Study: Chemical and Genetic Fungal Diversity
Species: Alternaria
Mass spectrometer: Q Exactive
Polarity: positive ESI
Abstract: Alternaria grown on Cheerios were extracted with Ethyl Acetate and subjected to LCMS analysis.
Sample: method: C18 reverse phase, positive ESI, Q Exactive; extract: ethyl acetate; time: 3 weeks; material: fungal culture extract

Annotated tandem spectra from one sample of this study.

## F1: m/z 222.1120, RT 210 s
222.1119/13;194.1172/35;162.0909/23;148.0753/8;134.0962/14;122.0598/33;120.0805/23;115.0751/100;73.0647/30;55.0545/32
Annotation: Composition C12H16NO3+; not identified further.

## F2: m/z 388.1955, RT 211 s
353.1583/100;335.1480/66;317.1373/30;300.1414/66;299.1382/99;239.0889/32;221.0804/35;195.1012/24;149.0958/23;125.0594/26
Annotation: Likely formula C18H26O8 ([M+NH4]+, ion C18H30NO8+).

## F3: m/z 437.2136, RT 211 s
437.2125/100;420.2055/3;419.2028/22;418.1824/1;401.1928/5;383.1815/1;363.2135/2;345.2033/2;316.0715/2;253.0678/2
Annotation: Likely formula C21H34O8 ([M+Na]+, ion C21H34NaO8+).

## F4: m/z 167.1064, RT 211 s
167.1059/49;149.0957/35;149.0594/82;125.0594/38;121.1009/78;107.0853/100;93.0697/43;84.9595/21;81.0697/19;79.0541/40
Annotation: Composition C10H15O2+; not identified further.

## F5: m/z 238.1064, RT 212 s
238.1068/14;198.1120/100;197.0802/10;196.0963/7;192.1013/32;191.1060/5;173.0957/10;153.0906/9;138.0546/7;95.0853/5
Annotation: Likely formula C12H15NO4 ([M+H]+, ion C12H16NO4+).
